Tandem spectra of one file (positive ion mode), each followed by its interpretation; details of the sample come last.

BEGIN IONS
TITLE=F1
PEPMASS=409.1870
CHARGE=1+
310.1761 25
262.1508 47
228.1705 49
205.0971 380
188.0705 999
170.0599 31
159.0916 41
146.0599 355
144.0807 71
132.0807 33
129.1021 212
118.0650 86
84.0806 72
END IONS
The ion is C22H25N4O4+. Estimated probability 1.00. RT 2.9 min.
Chance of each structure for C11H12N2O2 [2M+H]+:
  Tryptophan, NC(Cc1c[nH]c2ccccc12)C(=O)O: 0.30
  other: 0.70
Assigned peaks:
  205.0971 = C11H13N2O2+
  188.0705 = C11H10NO2+
  159.0916 = C10H11N2+
  146.0599 = C9H8NO+
  144.0807 = C10H10N+
  129.1021 = C6H13N2O+
  118.0650 = C8H8N+
  84.0806 = C5H10N+

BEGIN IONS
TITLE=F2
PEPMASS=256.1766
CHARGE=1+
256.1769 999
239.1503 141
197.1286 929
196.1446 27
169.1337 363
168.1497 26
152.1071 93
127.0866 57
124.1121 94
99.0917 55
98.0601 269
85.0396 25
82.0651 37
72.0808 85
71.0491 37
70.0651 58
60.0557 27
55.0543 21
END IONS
Ion C11H22N5O2+, likely [M+H]+ of C11H21N5O2; structure open. Likely class: Carboxylic acids and derivatives. Estimated probability 0.99. RT 2.9 min.
Chance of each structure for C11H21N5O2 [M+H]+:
  CC(C)C1NC(=O)C(CCCNC(=N)N)NC1=O (in silico): 0.20
  other: 0.80
Assigned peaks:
  256.1769 = precursor
  239.1503 = C11H19N4O2+
  197.1286 = C10H17N2O2+
  169.1337 = C9H17N2O+
  152.1071 = C9H14NO+
  127.0866 = C6H11N2O+
  124.1121 = C8H14N+
  99.0917 = C5H11N2+
  98.0601 = C5H8NO+
  72.0808 = C4H10N+
  70.0651 = C4H8N+

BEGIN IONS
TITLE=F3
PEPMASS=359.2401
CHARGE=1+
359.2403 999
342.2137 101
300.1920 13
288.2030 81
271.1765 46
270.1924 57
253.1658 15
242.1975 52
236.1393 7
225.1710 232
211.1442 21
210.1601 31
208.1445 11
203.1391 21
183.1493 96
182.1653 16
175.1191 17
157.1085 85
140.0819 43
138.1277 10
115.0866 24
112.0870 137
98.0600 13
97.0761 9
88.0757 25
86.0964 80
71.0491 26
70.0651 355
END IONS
Ion C15H31N6O4+, likely [M+H]+ of C15H30N6O4; structure open. Estimated probability 0.96. RT 2.9 min.
Chance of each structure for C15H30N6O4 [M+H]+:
  Arg-Leu-Ala, CC(C)CC(NC(=O)C(N)CCCN=C(N)N)C(=O)NC(C)C(=O)O: 0.16
  Arg-Ile-Ala, CCC(C)C(NC(=O)C(N)CCCN=C(N)N)C(=O)NC(C)C(=O)O: 0.09
  other: 0.75
Assigned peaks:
  359.2403 = precursor
  342.2137 = C15H28N5O4+
  288.2030 = C12H26N5O3+
  271.1765 = C12H23N4O3+
  270.1924 = C12H24N5O2+
  253.1658 = C12H21N4O2+
  242.1975 = C11H24N5O+
  225.1710 = C11H21N4O+
  211.1442 = C11H19N2O2+
  210.1601 = C11H20N3O+
  203.1391 = C9H19N2O3+
  183.1493 = C10H19N2O+
  182.1653 = C10H20N3+
  175.1191 = C6H15N4O2+
  157.1085 = C6H13N4O+
  140.0819 = C6H10N3O+
  115.0866 = C5H11N2O+
  112.0870 = C5H10N3+
  88.0757 = C4H10NO+
  86.0964 = C5H12N+
  71.0491 = C4H7O+
  70.0651 = C4H8N+

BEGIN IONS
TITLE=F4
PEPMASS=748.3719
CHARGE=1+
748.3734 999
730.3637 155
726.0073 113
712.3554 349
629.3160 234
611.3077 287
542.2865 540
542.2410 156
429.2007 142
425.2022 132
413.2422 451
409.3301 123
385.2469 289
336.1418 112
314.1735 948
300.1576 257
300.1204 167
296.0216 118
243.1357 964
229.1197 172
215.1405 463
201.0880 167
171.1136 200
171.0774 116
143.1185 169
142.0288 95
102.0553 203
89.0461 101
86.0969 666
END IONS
No confident match or formula. RT 2.9 min.

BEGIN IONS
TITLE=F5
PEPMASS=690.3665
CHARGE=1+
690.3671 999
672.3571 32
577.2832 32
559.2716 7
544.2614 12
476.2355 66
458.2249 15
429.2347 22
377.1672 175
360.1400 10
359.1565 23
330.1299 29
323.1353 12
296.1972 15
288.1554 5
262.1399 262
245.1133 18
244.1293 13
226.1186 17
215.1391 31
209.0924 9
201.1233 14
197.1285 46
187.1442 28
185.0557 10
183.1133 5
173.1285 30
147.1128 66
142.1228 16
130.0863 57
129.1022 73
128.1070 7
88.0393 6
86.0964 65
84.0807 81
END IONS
Ion C29H52N7O12+, likely [M+H]+ of C29H51N7O12; structure open. Estimated probability 0.97. RT 2.9 min.
Assigned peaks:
  690.3671 = precursor
  672.3571 = C29H50N7O11+
  577.2832 = C23H41N6O11+
  544.2614 = C23H38N5O10+
  476.2355 = C19H34N5O9+
  458.2249 = C19H32N5O8+
  429.2347 = C19H33N4O7+
  377.1672 = C14H25N4O8+
  359.1565 = C14H23N4O7+
  323.1353 = C14H19N4O5+
  296.1972 = C15H26N3O3+
  245.1133 = C10H17N2O5+
  226.1186 = C10H16N3O3+
  215.1391 = C10H19N2O3+
  201.1233 = C9H17N2O3+
  197.1285 = C10H17N2O2+
  187.1442 = C9H19N2O2+
  173.1285 = C8H17N2O2+
  147.1128 = C6H15N2O2+
  142.1228 = C8H16NO+
  130.0863 = C6H12NO2+
  129.1022 = C6H13N2O+
  86.0964 = C5H12N+
  84.0807 = C5H10N+

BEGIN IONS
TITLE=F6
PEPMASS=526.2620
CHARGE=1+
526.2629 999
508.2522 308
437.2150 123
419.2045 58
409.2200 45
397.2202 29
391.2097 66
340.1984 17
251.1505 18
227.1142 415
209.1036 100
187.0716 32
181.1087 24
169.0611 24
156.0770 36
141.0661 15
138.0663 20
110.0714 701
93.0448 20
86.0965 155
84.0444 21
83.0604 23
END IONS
Ion C22H36N7O8+, likely [M+H]+ of C22H35N7O8; structure open. Likely class: Polypeptides. Estimated probability 0.98. RT 3.0 min.
Chance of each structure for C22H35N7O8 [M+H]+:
  CCC(C)C(NC(=O)CNC(=O)C(N)CCC(=O)O)C(=O)NC(Cc1cnc[nH]1)C(=O)NC(C)C(=O)O (in silico): 0.14
  CC(C)CC(NC(=O)CNC(=O)C(N)CCC(=O)O)C(=O)NC(Cc1cnc[nH]1)C(=O)NC(C)C(=O)O: 0.08
  other: 0.78
Assigned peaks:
  526.2629 = precursor
  508.2522 = C22H34N7O7+
  227.1142 = C9H15N4O3+
  209.1036 = C9H13N4O2+
  156.0770 = C6H10N3O2+
  110.0714 = C5H8N3+
  86.0965 = C5H12N+

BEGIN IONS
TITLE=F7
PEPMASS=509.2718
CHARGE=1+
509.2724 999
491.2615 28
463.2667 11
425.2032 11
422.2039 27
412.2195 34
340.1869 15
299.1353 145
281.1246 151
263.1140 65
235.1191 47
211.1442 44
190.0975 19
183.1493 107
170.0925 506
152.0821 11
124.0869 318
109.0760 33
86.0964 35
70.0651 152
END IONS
Ion C23H37N6O7+, likely [M+H]+ of C23H36N6O7; structure open. Estimated probability 0.92. RT 3.0 min.
Chance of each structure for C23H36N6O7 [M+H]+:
  CCC(C)C(NC(=O)C1CCCN1)C(=O)NC(CCC(=O)O)C(=O)NC(Cc1cn(C)cn1)C(=O)O (in silico): 0.16
  CC(C)CC(NC(=O)C1CCCN1)C(=O)NC(CCC(=O)O)C(=O)NC(Cc1cn(C)cn1)C(=O)O (in silico): 0.05
  other: 0.79
Assigned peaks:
  509.2724 = precursor
  491.2615 = C23H35N6O6+
  422.2039 = C19H28N5O6+
  412.2195 = C18H30N5O6+
  299.1353 = C12H19N4O5+
  281.1246 = C12H17N4O4+
  263.1140 = C12H15N4O3+
  235.1191 = C11H15N4O2+
  211.1442 = C11H19N2O2+
  183.1493 = C10H19N2O+
  170.0925 = C7H12N3O2+
  124.0869 = C6H10N3+
  109.0760 = C6H9N2+
  86.0964 = C5H12N+
  70.0651 = C4H8N+

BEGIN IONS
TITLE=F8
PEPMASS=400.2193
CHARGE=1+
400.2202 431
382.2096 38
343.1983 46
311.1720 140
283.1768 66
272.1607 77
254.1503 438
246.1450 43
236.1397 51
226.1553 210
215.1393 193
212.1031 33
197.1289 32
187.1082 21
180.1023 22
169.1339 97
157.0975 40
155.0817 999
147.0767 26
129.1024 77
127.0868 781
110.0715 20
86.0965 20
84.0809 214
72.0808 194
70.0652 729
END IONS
Ion C17H30N5O6+, likely [M+H]+ of C17H29N5O6; structure open. Likely class: Polypeptides. Estimated probability 1.00. RT 3.0 min.
Chance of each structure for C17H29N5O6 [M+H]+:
  CC(NC(=O)CNC(=O)C(NC(=O)C1CCCN1C(=O)CN)C(C)C)C(=O)O (in silico): 0.15
  CC(C)C(NC(=O)C1CCCN1C(=O)CN)C(=O)NC(CCC(N)=O)C(=O)O (in silico): 0.03
  other: 0.82
Assigned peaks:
  400.2202 = precursor
  311.1720 = C14H23N4O4+
  283.1768 = C13H23N4O3+
  272.1607 = C12H22N3O4+
  254.1503 = C12H20N3O3+
  246.1450 = C10H20N3O4+
  236.1397 = C12H18N3O2+
  226.1553 = C11H20N3O2+
  215.1393 = C10H19N2O3+
  169.1339 = C9H17N2O+
  155.0817 = C7H11N2O2+
  129.1024 = C6H13N2O+
  127.0868 = C6H11N2O+
  84.0809 = C5H10N+
  72.0808 = C4H10N+
  70.0652 = C4H8N+

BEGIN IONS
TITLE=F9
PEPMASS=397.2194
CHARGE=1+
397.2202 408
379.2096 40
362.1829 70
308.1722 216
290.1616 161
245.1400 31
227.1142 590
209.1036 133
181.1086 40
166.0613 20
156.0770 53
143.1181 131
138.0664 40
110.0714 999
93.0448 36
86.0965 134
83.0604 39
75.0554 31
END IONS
Ion C17H29N6O5+, likely [M+H]+ of C17H28N6O5; structure open. Likely class: Polypeptides. Estimated probability 1.00. RT 3.0 min.
Chance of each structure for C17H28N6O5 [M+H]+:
  CC(C)CC(NC(=O)CN)C(=O)NC(Cc1cnc[nH]1)C(=O)NC(C)C(=O)O (in silico): 0.12
  CCC(C)C(NC(=O)CN)C(=O)NC(Cc1cnc[nH]1)C(=O)NC(C)C(=O)O (in silico): 0.10
  other: 0.78
Assigned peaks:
  397.2202 = precursor
  362.1829 = C17H24N5O4+
  308.1722 = C14H22N5O3+
  290.1616 = C14H20N5O2+
  227.1142 = C9H15N4O3+
  209.1036 = C9H13N4O2+
  156.0770 = C6H10N3O2+
  143.1181 = C7H15N2O+
  138.0664 = C6H8N3O+
  110.0714 = C5H8N3+
  86.0965 = C5H12N+

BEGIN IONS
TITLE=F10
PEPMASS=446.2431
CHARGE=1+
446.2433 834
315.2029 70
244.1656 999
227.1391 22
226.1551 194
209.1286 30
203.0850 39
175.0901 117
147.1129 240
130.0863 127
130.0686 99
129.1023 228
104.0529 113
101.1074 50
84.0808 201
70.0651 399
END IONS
Ion C19H36N5O5S+, likely [M+H]+ of C19H35N5O5S; structure open. Likely class: Polypeptides. Estimated probability 0.99. RT 3.0 min.
Chance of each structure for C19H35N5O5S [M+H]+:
  CSCCC(N)C(=O)NC(C)C(=O)N1CCCC1C(=O)NC(CCCCN)C(=O)O (in silico): 0.23
  other: 0.77
Assigned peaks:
  446.2433 = precursor
  315.2029 = C14H27N4O4+
  244.1656 = C11H22N3O3+
  226.1551 = C11H20N3O2+
  175.0901 = C7H15N2OS+
  147.1129 = C6H15N2O2+
  130.0863 = C6H12NO2+
  130.0686 = C6H12NS+
  129.1023 = C6H13N2O+
  104.0529 = C4H10NS+
  101.1074 = C5H13N2+
  84.0808 = C5H10N+
  70.0651 = C4H8N+

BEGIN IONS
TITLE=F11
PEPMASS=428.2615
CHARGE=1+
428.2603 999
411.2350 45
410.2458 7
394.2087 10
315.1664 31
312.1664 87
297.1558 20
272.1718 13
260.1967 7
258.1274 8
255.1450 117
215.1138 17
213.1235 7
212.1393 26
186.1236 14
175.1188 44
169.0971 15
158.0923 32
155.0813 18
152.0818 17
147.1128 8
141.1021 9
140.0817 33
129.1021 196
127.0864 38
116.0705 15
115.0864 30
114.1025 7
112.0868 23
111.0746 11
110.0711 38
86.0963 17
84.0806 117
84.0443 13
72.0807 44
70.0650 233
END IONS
Ion C18H34N7O5+, likely [M+H]+ of C18H33N7O5; structure open. Likely class: Polypeptides. Estimated probability 0.95. RT 3.0 min.
Assigned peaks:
  428.2603 = precursor
  411.2350 = C18H31N6O5+
  315.1664 = C13H23N4O5+
  312.1664 = C13H22N5O4+
  297.1558 = C13H21N4O4+
  272.1718 = C11H22N5O3+
  255.1450 = C11H19N4O3+
  215.1138 = C8H15N4O3+
  212.1393 = C10H18N3O2+
  186.1236 = C8H16N3O2+
  175.1188 = C6H15N4O2+
  169.0971 = C8H13N2O2+
  158.0923 = C6H12N3O2+
  155.0813 = C7H11N2O2+
  152.0818 = C7H10N3O+
  140.0817 = C6H10N3O+
  129.1021 = C6H13N2O+
  127.0864 = C6H11N2O+
  116.0705 = C5H10NO2+
  115.0864 = C5H11N2O+
  112.0868 = C5H10N3+
  110.0711 = C5H8N3+
  86.0963 = C5H12N+
  84.0806 = C5H10N+
  84.0443 = C4H6NO+
  72.0807 = C4H10N+
  70.0650 = C4H8N+

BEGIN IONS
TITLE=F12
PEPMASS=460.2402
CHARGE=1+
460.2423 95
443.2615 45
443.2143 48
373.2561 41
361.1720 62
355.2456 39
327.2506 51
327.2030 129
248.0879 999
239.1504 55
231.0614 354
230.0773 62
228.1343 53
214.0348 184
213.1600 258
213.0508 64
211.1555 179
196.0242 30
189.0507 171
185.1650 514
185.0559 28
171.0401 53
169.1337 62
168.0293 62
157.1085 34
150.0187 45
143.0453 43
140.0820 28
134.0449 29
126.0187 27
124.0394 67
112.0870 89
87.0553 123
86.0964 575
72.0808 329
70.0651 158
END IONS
Ion C19H34N5O8+, likely [M+H]+ of C19H33N5O8; structure open. Likely class: Polypeptides. Estimated probability 0.97. RT 3.0 min.
Chance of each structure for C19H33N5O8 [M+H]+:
  CCC(C)C(NC(=O)C(N)C(C)C)C(=O)NC(CC(N)=O)C(=O)NC(CC(=O)O)C(=O)O (in silico): 0.15
  CC(C)CC(NC(=O)C(N)C(C)C)C(=O)NC(CC(N)=O)C(=O)NC(CC(=O)O)C(=O)O (in silico): 0.03
  other: 0.82
Assigned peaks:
  460.2423 = precursor
  443.2143 = C19H31N4O8+
  361.1720 = C14H25N4O7+
  327.2030 = C15H27N4O4+
  248.0879 = C8H14N3O6+
  239.1504 = C11H19N4O2+
  231.0614 = C8H11N2O6+
  230.0773 = C8H12N3O5+
  228.1343 = C10H18N3O3+
  213.1600 = C11H21N2O2+
  213.0508 = C8H9N2O5+
  211.1555 = C10H19N4O+
  189.0507 = C6H9N2O5+
  185.1650 = C10H21N2O+
  171.0401 = C6H7N2O4+
  169.1337 = C9H17N2O+
  150.0187 = C7H4NO3+
  143.0453 = C5H7N2O3+
  124.0394 = C6H6NO2+
  112.0870 = C5H10N3+
  87.0553 = C3H7N2O+
  86.0964 = C5H12N+
  72.0808 = C4H10N+
  70.0651 = C4H8N+

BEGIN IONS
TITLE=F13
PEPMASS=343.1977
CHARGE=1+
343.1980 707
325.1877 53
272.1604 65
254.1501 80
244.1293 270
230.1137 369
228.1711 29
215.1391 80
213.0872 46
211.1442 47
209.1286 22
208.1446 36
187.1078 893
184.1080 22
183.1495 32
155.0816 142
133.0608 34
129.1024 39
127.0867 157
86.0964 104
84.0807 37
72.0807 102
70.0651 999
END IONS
Ion C15H27N4O5+, likely [M+H]+ of C15H26N4O5; structure open. Likely class: Polypeptides. Estimated probability 0.95. RT 3.0 min.
Chance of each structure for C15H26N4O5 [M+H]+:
  CC(NC(=O)C1CCCN1C(=O)CNC(=O)C(N)C(C)C)C(=O)O (in silico): 0.23
  other: 0.77
Assigned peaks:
  343.1980 = precursor
  272.1604 = C12H22N3O4+
  254.1501 = C12H20N3O3+
  244.1293 = C10H18N3O4+
  230.1137 = C9H16N3O4+
  215.1391 = C10H19N2O3+
  213.0872 = C9H13N2O4+
  211.1442 = C11H19N2O2+
  187.1078 = C8H15N2O3+
  155.0816 = C7H11N2O2+
  127.0867 = C6H11N2O+
  86.0964 = C5H12N+
  72.0807 = C4H10N+
  70.0651 = C4H8N+

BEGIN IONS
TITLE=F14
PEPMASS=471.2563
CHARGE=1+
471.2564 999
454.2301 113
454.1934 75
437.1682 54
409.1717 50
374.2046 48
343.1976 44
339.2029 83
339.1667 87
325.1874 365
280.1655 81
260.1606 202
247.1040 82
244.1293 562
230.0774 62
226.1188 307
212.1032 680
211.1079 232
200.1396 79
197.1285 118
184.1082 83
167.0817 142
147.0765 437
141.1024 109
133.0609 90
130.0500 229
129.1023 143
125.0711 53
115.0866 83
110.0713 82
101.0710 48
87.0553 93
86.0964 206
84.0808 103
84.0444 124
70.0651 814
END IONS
Ion C20H35N6O7+, likely [M+H]+ of C20H34N6O7; structure open. Estimated probability 0.99. RT 3.0 min.
Assigned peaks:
  471.2564 = precursor
  454.2301 = C20H32N5O7+
  343.1976 = C15H27N4O5+
  339.2029 = C16H27N4O4+
  339.1667 = C15H23N4O5+
  325.1874 = C15H25N4O4+
  280.1655 = C14H22N3O3+
  260.1606 = C11H22N3O4+
  247.1040 = C8H15N4O5+
  244.1293 = C10H18N3O4+
  230.0774 = C8H12N3O5+
  226.1188 = C10H16N3O3+
  212.1032 = C9H14N3O3+
  211.1079 = C10H15N2O3+
  200.1396 = C9H18N3O2+
  197.1285 = C10H17N2O2+
  184.1082 = C8H14N3O2+
  167.0817 = C8H11N2O2+
  147.0765 = C5H11N2O3+
  141.1024 = C7H13N2O+
  133.0609 = C4H9N2O3+
  130.0500 = C5H8NO3+
  129.1023 = C6H13N2O+
  125.0711 = C6H9N2O+
  115.0866 = C5H11N2O+
  110.0713 = C5H8N3+
  101.0710 = C4H9N2O+
  87.0553 = C3H7N2O+
  86.0964 = C5H12N+
  84.0808 = C5H10N+
  84.0444 = C4H6NO+
  70.0651 = C4H8N+

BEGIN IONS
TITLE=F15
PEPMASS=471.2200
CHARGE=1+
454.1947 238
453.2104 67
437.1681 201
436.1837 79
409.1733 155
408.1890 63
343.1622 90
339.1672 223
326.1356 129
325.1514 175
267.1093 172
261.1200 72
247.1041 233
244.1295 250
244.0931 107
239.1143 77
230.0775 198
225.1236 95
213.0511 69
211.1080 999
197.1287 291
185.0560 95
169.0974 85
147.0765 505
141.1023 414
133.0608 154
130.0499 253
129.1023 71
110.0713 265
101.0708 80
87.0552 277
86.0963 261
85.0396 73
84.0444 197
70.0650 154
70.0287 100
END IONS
Ion C19H31N6O8+, likely [M+H]+ of C19H30N6O8; structure open. Estimated probability 0.95. RT 3.1 min.
Assigned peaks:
  325.1514 = C16H23NO6+•
  267.1093 = C11H15N4O4+
  261.1200 = C9H17N4O5+
  247.1041 = C8H15N4O5+
  244.1295 = C10H18N3O4+
  244.0931 = C9H14N3O5+
  239.1143 = C10H15N4O3+
  230.0775 = C8H12N3O5+
  225.1236 = C11H17N2O3+
  211.1080 = C10H15N2O3+
  197.1287 = C10H17N2O2+
  169.0974 = C8H13N2O2+
  147.0765 = C5H11N2O3+
  141.1023 = C7H13N2O+
  133.0608 = C4H9N2O3+
  130.0499 = C5H8NO3+
  129.1023 = C6H13N2O+
  110.0713 = C5H8N3+
  101.0708 = C4H9N2O+
  87.0552 = C3H7N2O+
  86.0963 = C5H12N+
  85.0396 = C3H5N2O+
  84.0444 = C4H6NO+
  70.0650 = C4H8N+
  70.0287 = C3H4NO+

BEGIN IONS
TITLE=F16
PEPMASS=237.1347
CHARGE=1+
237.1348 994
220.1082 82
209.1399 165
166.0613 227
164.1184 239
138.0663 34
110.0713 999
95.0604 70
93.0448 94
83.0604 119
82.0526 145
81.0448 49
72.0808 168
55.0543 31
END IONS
The ion is C11H17N4O2+. Estimated probability 1.00. RT 3.1 min.
Assigned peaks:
  237.1348 = precursor
  220.1082 = C11H14N3O2+
  209.1399 = C10H17N4O+
  166.0613 = C7H8N3O2+
  164.1184 = C9H14N3+
  110.0713 = C5H8N3+
  95.0604 = C5H7N2+
  93.0448 = C5H5N2+
  83.0604 = C4H7N2+
  81.0448 = C4H5N2+
  72.0808 = C4H10N+

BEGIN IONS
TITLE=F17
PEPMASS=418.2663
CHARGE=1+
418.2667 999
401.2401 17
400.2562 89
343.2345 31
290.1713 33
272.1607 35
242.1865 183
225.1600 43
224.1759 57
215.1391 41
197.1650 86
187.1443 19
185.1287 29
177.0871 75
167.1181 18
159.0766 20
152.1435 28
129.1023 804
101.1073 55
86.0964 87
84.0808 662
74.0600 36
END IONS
Ion C18H36N5O6+, likely [M+H]+ of C18H35N5O6; structure open. Estimated probability 1.00. RT 3.1 min.
Assigned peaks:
  418.2667 = precursor
  400.2562 = C18H34N5O5+
  290.1713 = C12H24N3O5+
  272.1607 = C12H22N3O4+
  242.1865 = C12H24N3O2+
  225.1600 = C12H21N2O2+
  224.1759 = C12H22N3O+
  215.1391 = C10H19N2O3+
  197.1650 = C11H21N2O+
  177.0871 = C6H13N2O4+
  129.1023 = C6H13N2O+
  101.1073 = C5H13N2+
  86.0964 = C5H12N+
  84.0808 = C5H10N+
  74.0600 = C3H8NO+

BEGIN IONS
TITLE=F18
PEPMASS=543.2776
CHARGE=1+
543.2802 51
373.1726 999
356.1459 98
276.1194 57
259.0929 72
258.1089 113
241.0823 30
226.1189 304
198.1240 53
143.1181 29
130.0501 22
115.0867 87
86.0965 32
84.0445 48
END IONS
Ion C23H39N6O9+, likely [M+H]+ of C23H38N6O9; structure open. Estimated probability 1.00. RT 3.1 min.
Chance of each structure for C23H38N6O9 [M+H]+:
  CCC(C)C(NC(=O)CN)C(=O)N1CCCC1C(=O)NC(CCC(N)=O)C(=O)NC(CCC(=O)O)C(=O)O (in silico): 0.12
  CC(C)CC(NC(=O)CN)C(=O)N1CCCC1C(=O)NC(CCC(N)=O)C(=O)NC(CCC(=O)O)C(=O)O (in silico): 0.09
  other: 0.79
Assigned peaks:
  543.2802 = precursor
  373.1726 = C17H27NO8+•
  276.1194 = C10H18N3O6+
  258.1089 = C10H16N3O5+
  226.1189 = C10H16N3O3+
  198.1240 = C9H16N3O2+
  115.0867 = C5H11N2O+
  84.0445 = C4H6NO+

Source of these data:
Species: Bifidobacterium longum
Instrument: Orbitrap Fusion Lumos
Preparation in this study: Culture extracted with methanol-water (4:1); reverse-phase C18 LC-MS, positive electrospray, Orbitrap Fusion Lumos.
Study design: Bifidobacterium longum was grown for 8 hours with or without a bile salt hydrolase inhibitor (GR-7) and with cholic acid and deoxycholic acid. The study examines how inhibiting bile salt hydrolase changes the metabolome, with media and blank controls.
Sample metadata: material: culture; time: 8 hours; method: C18 reverse phase, positive ESI, Orbitrap Fusion Lumos; extract: methanol-water (4:1); treatment: cholic acid and deoxycholic acid without GR-7
Study: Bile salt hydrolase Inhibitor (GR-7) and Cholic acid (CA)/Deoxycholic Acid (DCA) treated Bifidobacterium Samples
Tags: Bifidobacterium, Bile Acids, GR-7
